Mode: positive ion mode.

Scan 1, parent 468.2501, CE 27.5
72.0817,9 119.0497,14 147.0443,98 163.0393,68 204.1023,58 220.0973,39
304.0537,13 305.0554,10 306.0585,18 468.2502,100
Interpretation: Likely formula C26H33N3O5 ([M+H]+, ion C26H34N3O5+). (p = 0.98).
Structure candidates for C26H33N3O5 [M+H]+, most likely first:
  O=C(C=Cc1ccc(O)cc1)NCCCCNCCCCNC(=O)C=Cc1ccc(O)c(O)c1 (in silico): 0.14
  COc1cc(C=CC(=O)NCCCCNCCCNC(=O)C=Cc2ccc(O)cc2)ccc1O: 0.03
  none of these: 0.83
Peaks:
  72.0817 C4H10N+
  119.0497 C8H7O+
  147.0443 C9H7O2+
  163.0393 C9H7O3+
  204.1023 C12H14NO2+
  220.0973 C12H14NO3+
  468.2502 C26H34N3O5+ (precursor)

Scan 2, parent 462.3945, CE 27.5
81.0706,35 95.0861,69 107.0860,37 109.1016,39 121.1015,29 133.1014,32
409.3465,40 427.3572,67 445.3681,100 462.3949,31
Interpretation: Composition C29H52NO3+; not identified further. (p = 1.00).
Peaks:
  81.0706 C6H9+
  95.0861 C7H11+
  107.0860 C8H11+
  109.1016 C8H13+
  121.1015 C9H13+
  133.1014 C10H13+
  409.3465 C29H45O+ (loss of 2 H2O + NH3)
  427.3572 C29H47O2+ (loss of H2O + NH3)
  445.3681 C29H49O3+ (loss of NH3)
  462.3949 C29H52NO3+ (precursor)

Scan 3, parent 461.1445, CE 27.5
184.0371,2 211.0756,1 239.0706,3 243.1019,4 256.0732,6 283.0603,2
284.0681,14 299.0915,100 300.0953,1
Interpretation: Likely formula C23H24O10 ([M+H]+, ion C23H25O10+). Class: Isoflavonoids. (p = 0.96).
Structure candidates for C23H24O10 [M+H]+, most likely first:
  6,4'-Dimethoxyisoflavone-7-glucoside, COc1ccc(-c2coc3cc(OC4OC(CO)C(O)C(O)C4O)c(OC)cc3c2=O)cc1: 0.10
  none of these: 0.90
Peaks:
  284.0681 C16H12O5+•
  299.0915 C17H15O5+

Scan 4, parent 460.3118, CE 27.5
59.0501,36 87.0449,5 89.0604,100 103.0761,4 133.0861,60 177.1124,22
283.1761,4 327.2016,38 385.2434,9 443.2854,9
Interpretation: Likely formula C20H42O10 ([M+NH4]+, ion C20H46NO10+). (p = 0.97).
Structure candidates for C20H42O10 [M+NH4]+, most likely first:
  CC(O)COC(C)COCCOCCOCCOCCOCCOCCOCCO (in silico): 0.09
  CC(CO)OCC(C)OCCOCCOCCOCCOCCOCCOCCO (in silico): 0.06
  none of these: 0.85
Peaks:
  59.0501 C3H7O+
  87.0449 C4H7O2+
  89.0604 C4H9O2+
  103.0761 C5H11O2+
  133.0861 C6H13O3+
  177.1124 C8H17O4+
  283.1761 C12H27O7+
  327.2016 C14H31O8+
  385.2434 C17H37O9+ (loss of C3H9NO)
  443.2854 C20H43O10+ (loss of NH3)

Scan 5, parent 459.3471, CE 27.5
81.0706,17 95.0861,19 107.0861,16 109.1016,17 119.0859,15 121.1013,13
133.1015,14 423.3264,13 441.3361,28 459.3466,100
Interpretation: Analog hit: a known compound | CCOC(=O)CCC(C)C1CCC2C3CCC4CC(O)CCC4(C)C3CC(O)C12C | [M+H-H2O]+ | delta +56.0262 | +C3H4O. (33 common, 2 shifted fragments) Ion formula C29H47O4+. The formula is firmer than the structure.
Peaks:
  81.0706 C6H9+
  95.0861 C7H11+
  107.0861 C8H11+
  109.1016 C8H13+
  119.0859 C9H11+
  121.1013 C9H13+
  133.1015 C10H13+
  441.3361 C29H45O3+ (loss of H2O)
  459.3466 C29H47O4+ (precursor)

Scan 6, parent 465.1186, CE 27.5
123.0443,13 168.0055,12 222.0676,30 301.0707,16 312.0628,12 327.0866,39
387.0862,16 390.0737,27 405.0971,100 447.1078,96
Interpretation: Composition C25H21O9+; not identified further. (p = 0.99).
Peaks:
  123.0443 C7H7O2+
  168.0055 C7H4O5+•
  222.0676 C15H10O2+•
  301.0707 C16H13O6+
  312.0628 C17H12O6+•
  327.0866 C18H15O6+
  387.0862 C23H15O6+ (loss of C2H6O3)
  390.0737 C22H14O7+•
  405.0971 C23H17O7+ (loss of C2H4O2)
  447.1078 C25H19O8+ (loss of H2O)

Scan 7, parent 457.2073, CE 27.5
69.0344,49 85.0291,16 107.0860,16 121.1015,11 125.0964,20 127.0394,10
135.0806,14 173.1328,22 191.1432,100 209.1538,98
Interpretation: Composition C22H33O10+; not identified further. (p = 0.99).
Peaks:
  69.0344 C4H5O+
  85.0291 C4H5O2+
  107.0860 C8H11+
  121.1015 C9H13+
  125.0964 C8H13O+
  127.0394 C6H7O3+
  135.0806 C9H11O+
  173.1328 C13H17+
  191.1432 C13H19O+
  209.1538 C13H21O2+

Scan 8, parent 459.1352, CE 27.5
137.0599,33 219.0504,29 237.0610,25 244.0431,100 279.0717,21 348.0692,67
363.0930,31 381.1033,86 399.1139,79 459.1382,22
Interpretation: Formula C16H26O15 ([M+H]+), rings plus double bonds: 4. No structure assigned.
Peaks:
  137.0599 C8H9O2+
  219.0504 C8H11O7+
  237.0610 C8H13O8+
  279.0717 C10H15O9+
  348.0692 C13H16O11+•
  363.0930 C14H19O11+ (loss of C2H8O4)
  381.1033 C14H21O12+ (loss of C2H6O3)
  399.1139 C14H23O13+ (loss of C2H4O2)
  459.1382 C16H27O15+ (precursor)

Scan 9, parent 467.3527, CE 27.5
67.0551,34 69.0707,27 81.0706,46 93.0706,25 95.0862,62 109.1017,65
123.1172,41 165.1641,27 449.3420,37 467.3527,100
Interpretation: Precursor ion composition C31H47O3+; no structure assigned.
Peaks:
  67.0551 C5H7+
  69.0707 C5H9+
  81.0706 C6H9+
  93.0706 C7H9+
  95.0862 C7H11+
  109.1017 C8H13+
  123.1172 C9H15+
  165.1641 C12H21+
  449.3420 C31H45O2+ (loss of H2O)
  467.3527 C31H47O3+ (precursor)

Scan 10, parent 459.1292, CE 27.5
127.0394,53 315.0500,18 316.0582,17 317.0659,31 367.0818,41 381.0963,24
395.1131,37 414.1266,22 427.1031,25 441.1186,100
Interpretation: Composition C23H23O10+; not identified further. (p = 0.99).
Peaks:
  127.0394 C6H7O3+
  315.0500 C16H11O7+
  316.0582 C16H12O7+•
  317.0659 C16H13O7+
  367.0818 C20H15O7+ (loss of C3H8O3)
  381.0963 C21H17O7+ (loss of C2H6O3)
  395.1131 C22H19O7+ (loss of CH2O2 + H2O)
  427.1031 C22H19O9+ (loss of CH4O)
  441.1186 C23H21O9+ (loss of H2O)

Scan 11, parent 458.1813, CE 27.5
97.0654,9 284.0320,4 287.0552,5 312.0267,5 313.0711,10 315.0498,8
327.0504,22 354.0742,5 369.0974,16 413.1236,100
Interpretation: Formula only (level 4): ion C24H28NO8+; adduct uncertain.
Peaks:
  97.0654 C6H9O+
  287.0552 C15H11O6+
  313.0711 C17H13O6+
  315.0498 C16H11O7+
  327.0504 C17H11O7+
  369.0974 C20H17O7+ (loss of C4H11NO)
  413.1236 C22H21O8+ (loss of C2H7N)

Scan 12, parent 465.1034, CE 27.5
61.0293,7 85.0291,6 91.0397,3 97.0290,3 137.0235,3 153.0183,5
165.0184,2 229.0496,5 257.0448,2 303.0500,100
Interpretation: Hyperoside, C21H20O12, [M+H]+, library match (level 2). SMILES O=c1c(OC2OC(CO)C(O)C(O)C2O)c(-c2ccc(O)c(O)c2)oc2cc(O)cc(O)c12 Could also be Isoquercitroside (O=c1c(OC2OC(C(O)CO)C(O)C2O)c(-c2ccc(O)c(O)c2)oc2cc(O)cc(O)c12).
Peaks:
  61.0293 C2H5O2+
  85.0291 C4H5O2+
  91.0397 C3H7O3+
  97.0290 C5H5O2+
  137.0235 C7H5O3+
  153.0183 C7H5O4+
  165.0184 C8H5O4+
  229.0496 C13H9O4+
  257.0448 C14H9O5+
  303.0500 C15H11O7+

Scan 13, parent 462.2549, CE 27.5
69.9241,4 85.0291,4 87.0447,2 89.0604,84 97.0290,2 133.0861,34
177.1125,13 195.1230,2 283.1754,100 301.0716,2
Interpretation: Likely formula C18H36O12 ([M+NH4]+, ion C18H40NO12+). Class: Organooxygen compounds. (p = 0.98).
Structure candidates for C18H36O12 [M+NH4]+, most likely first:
  OCCOCCOCCOCCOCCOCCOC1OC(CO)C(O)C(O)C1O (in silico): 0.20
  none of these: 0.80
Peaks:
  85.0291 C4H5O2+
  89.0604 C4H9O2+
  133.0861 C6H13O3+
  177.1125 C8H17O4+
  283.1754 C12H27O7+

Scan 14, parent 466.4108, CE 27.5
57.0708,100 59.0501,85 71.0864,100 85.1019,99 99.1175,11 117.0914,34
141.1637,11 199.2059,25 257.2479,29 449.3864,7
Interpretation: Likely formula C25H52O6 ([M+NH4]+, ion C25H56NO6+). Class: Organooxygen compounds. (p = 0.99).
Structure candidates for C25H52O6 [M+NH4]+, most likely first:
  CCCCCCCCCCOC(C)COC(C)COC(C)COC(C)COC(C)CO: 0.17
  CCCCCCCCCCOCC(C)OCC(C)OCC(C)OCC(C)OCC(C)O (in silico): 0.16
  none of these: 0.67
Peaks:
  57.0708 C4H9+
  59.0501 C3H7O+
  71.0864 C5H11+
  85.1019 C6H13+
  99.1175 C7H15+
  117.0914 C6H13O2+
  141.1637 C10H21+
  199.2059 C13H27O+

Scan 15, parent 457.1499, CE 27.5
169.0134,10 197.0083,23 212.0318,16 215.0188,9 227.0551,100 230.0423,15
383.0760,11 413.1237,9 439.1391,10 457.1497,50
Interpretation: Composition C24H25O9+; not identified further. (p = 0.94).
Peaks:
  169.0134 C7H5O5+
  197.0083 C8H5O6+
  212.0318 C9H8O6+•
  215.0188 C8H7O7+
  227.0551 C10H11O6+
  230.0423 C9H10O7+•
  383.0760 C20H15O8+ (loss of C4H10O)
  413.1237 C22H21O8+ (loss of C2H4O)
  439.1391 C24H23O8+ (loss of H2O)
  457.1497 C24H25O9+ (precursor)

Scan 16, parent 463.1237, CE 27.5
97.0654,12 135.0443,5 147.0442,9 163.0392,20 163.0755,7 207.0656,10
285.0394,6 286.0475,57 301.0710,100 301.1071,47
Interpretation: Composition C22H23O11+; not identified further. (p = 1.00).
Peaks:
  97.0654 C6H9O+
  135.0443 C8H7O2+
  147.0442 C9H7O2+
  163.0392 C9H7O3+
  163.0755 C10H11O2+
  207.0656 C11H11O4+
  285.0394 C15H9O6+
  286.0475 C15H10O6+•
  301.0710 C16H13O6+
  301.1071 C17H17O5+

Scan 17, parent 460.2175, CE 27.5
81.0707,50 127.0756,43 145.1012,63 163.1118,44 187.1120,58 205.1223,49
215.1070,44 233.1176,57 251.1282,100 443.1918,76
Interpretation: Ion formula probably C21H34NO10+. (p = 0.83).
Peaks:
  81.0707 C6H9+
  127.0756 C7H11O2+
  145.1012 C11H13+
  163.1118 C11H15O+
  187.1120 C13H15O+
  205.1223 C13H17O2+
  215.1070 C14H15O2+
  233.1176 C14H17O3+
  251.1282 C14H19O4+
  443.1918 C21H31O10+ (loss of NH3)

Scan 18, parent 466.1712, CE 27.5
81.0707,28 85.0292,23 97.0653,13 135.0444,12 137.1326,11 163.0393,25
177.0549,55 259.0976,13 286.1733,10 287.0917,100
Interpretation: Likely formula C22H24O10 ([M+NH4]+, ion C22H28NO10+). (p = 0.98).
Peaks:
  81.0707 C6H9+
  85.0292 C4H5O2+
  97.0653 C6H9O+
  135.0444 C8H7O2+
  137.1326 C10H17+
  163.0393 C9H7O3+
  177.0549 C10H9O3+
  259.0976 C15H15O4+
  287.0917 C16H15O5+

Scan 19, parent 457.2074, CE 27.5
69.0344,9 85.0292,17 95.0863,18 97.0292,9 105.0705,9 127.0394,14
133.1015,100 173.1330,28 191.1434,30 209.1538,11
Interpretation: Composition C22H33O10+; not identified further. (p = 1.00).
Peaks:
  69.0344 C4H5O+
  85.0292 C4H5O2+
  95.0863 C7H11+
  97.0292 C5H5O2+
  105.0705 C8H9+
  127.0394 C6H7O3+
  133.1015 C10H13+
  173.1330 C13H17+
  191.1434 C13H19O+
  209.1538 C13H21O2+

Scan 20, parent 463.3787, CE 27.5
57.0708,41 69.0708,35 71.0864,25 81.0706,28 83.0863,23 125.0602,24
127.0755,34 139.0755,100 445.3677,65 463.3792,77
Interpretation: Composition C29H51O4+; not identified further. (p = 0.98).
Structure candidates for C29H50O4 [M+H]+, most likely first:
  CC1=C(C)C(=O)C2(CCC(C)(O)CCCC(C)CCCC(C)CCCC(C)C)OC2(C)C1=O: 0.13
  Alpha-Tocospiro A, CC(=O)C1(O)C(C)=C(C)C(=O)C12CCC(C)(CCCC(C)CCCC(C)CCCC(C)C)O2: 0.13
  CC1=C(CCC(C)(O)CCCC(C)CCCC(C)CCCC(C)C)C(=O)C2(C)OC2(C)C1=O: 0.10
  CC1=C2CCC(C)(CCCC(C)CCCC(C)CCCC(C)C)OC23OC3(C)C(C)(O)C1=O: 0.08
  CC1=C(C)C(=O)C2(C)OC(C)(CCCC(C)CCCC(C)CCCC(C)C)CCC2(O)C1=O: 0.07
  none of these: 0.49
Peaks:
  57.0708 C4H9+
  69.0708 C5H9+
  71.0864 C5H11+
  81.0706 C6H9+
  83.0863 C6H11+
  125.0602 C7H9O2+
  127.0755 C7H11O2+
  139.0755 C8H11O2+
  445.3677 C29H49O3+ (loss of H2O)
  463.3792 C29H51O4+ (precursor)

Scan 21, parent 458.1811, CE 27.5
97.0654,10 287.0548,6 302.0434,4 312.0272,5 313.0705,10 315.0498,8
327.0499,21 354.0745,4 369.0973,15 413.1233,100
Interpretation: Formula only (level 4): ion C24H28NO8+; adduct uncertain.
Peaks:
  97.0654 C6H9O+
  287.0548 C15H11O6+
  313.0705 C17H13O6+
  315.0498 C16H11O7+
  327.0499 C17H11O7+
  369.0973 C20H17O7+ (loss of C4H11NO)
  413.1233 C22H21O8+ (loss of C2H7N)

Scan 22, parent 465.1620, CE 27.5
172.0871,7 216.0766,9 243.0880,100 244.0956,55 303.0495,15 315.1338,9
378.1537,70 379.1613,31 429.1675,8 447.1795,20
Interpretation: Likely formula C20H24N4O9 ([M+H]+, ion C20H25N4O9+). Class: Pteridines and derivatives. (p = 0.93).
Peaks:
  172.0871 C10H10N3+
  216.0766 C11H10N3O2+
  243.0880 C12H11N4O2+
  244.0956 C12H12N4O2+•
  315.1338 C17H19N2O4+
  378.1537 C17H22N4O6+•
  379.1613 C17H23N4O6+ (loss of C3H2O3)

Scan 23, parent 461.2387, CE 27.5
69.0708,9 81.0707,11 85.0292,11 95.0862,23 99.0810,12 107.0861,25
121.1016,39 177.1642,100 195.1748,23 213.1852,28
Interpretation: Composition C22H37O10+; not identified further. (p = 1.00).
Peaks:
  69.0708 C5H9+
  81.0707 C6H9+
  85.0292 C4H5O2+
  95.0862 C7H11+
  99.0810 C6H11O+
  107.0861 C8H11+
  121.1016 C9H13+
  177.1642 C13H21+
  195.1748 C13H23O+
  213.1852 C13H25O2+

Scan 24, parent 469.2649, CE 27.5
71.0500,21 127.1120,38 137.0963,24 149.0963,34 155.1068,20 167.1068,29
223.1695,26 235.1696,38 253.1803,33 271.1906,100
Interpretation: Likely formula C21H40O11 ([M+H]+, ion C21H41O11+). (p = 0.96).
Peaks:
  71.0500 C4H7O+
  127.1120 C8H15O+
  137.0963 C9H13O+
  149.0963 C10H13O+
  155.1068 C9H15O2+
  167.1068 C10H15O2+
  223.1695 C14H23O2+
  235.1696 C15H23O2+
  253.1803 C15H25O3+
  271.1906 C15H27O4+

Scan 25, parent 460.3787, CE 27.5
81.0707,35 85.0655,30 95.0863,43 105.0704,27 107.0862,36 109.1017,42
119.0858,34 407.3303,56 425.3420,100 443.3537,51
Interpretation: Composition C29H50NO3+; not identified further. (p = 1.00).
Peaks:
  81.0707 C6H9+
  85.0655 C5H9O+
  95.0863 C7H11+
  105.0704 C8H9+
  107.0862 C8H11+
  109.1017 C8H13+
  119.0858 C9H11+
  407.3303 C29H43O+ (loss of 2 H2O + NH3)
  425.3420 C29H45O2+ (loss of H2O + NH3)
  443.3537 C29H47O3+ (loss of NH3)

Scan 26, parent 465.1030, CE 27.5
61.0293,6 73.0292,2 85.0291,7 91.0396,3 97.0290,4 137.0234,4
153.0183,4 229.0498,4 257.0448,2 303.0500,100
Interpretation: C21H20O12, seen as [M+H]+. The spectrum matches Hyperoside, O=c1c(OC2OC(CO)C(O)C(O)C2O)c(-c2ccc(O)c(O)c2)oc2cc(O)cc(O)c12 (MSI level 2). The spectrum does not separate it from Isoquercitroside (O=c1c(OC2OC(C(O)CO)C(O)C2O)c(-c2ccc(O)c(O)c2)oc2cc(O)cc(O)c12).
Peaks:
  61.0293 C2H5O2+
  73.0292 C3H5O2+
  85.0291 C4H5O2+
  91.0396 C3H7O3+
  97.0290 C5H5O2+
  137.0234 C7H5O3+
  153.0183 C7H5O4+
  229.0498 C13H9O4+
  257.0448 C14H9O5+
  303.0500 C15H11O7+

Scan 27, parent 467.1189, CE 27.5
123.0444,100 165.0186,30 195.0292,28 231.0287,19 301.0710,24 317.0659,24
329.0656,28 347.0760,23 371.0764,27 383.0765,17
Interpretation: Level 2: Ulmoside A | C21H22O12 | [M+H]+ | O=C1c2c(cc(O)c(C3OC(CO)C(O)C(O)C3O)c2O)OC(c2ccc(O)c(O)c2)C1O The spectrum does not separate it from O=C1C(O)c2c(cc(O)c(C3OC(CO)C(O)C(O)C3O)c2O)OC1c1ccc(O)c(O)c1.
Peaks:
  123.0444 C7H7O2+
  165.0186 C8H5O4+
  195.0292 C9H7O5+
  231.0287 C12H7O5+
  301.0710 C16H13O6+
  317.0659 C16H13O7+
  329.0656 C17H13O7+
  347.0760 C17H15O8+
  371.0764 C19H15O8+ (loss of C2H8O4)
  383.0765 C20H15O8+ (loss of CH8O4)

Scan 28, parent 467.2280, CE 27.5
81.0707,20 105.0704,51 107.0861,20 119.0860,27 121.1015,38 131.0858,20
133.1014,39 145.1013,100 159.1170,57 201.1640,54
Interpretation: Composition C24H35O9+; not identified further. (p = 0.96).
Peaks:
  81.0707 C6H9+
  105.0704 C8H9+
  107.0861 C8H11+
  119.0860 C9H11+
  121.1015 C9H13+
  131.0858 C10H11+
  133.1014 C10H13+
  145.1013 C11H13+
  159.1170 C12H15+
  201.1640 C15H21+

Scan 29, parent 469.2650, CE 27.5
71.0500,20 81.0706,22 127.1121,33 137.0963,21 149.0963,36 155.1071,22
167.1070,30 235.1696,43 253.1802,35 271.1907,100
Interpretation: Likely formula C21H40O11 ([M+H]+, ion C21H41O11+). (p = 0.96).
Peaks:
  71.0500 C4H7O+
  81.0706 C6H9+
  127.1121 C8H15O+
  137.0963 C9H13O+
  149.0963 C10H13O+
  155.1071 C9H15O2+
  167.1070 C10H15O2+
  235.1696 C15H23O2+
  253.1802 C15H25O3+
  271.1907 C15H27O4+

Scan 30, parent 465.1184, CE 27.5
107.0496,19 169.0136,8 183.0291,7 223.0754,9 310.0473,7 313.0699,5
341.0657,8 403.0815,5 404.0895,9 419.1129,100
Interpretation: Likely formula C25H20O9 ([M+H]+, ion C25H21O9+). (p = 0.99).
Peaks:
  107.0496 C7H7O+
  169.0136 C7H5O5+
  183.0291 C8H7O5+
  223.0754 C15H11O2+
  341.0657 C18H13O7+
  403.0815 C23H15O7+ (loss of C2H6O2)
  419.1129 C24H19O7+ (loss of CH2O2)
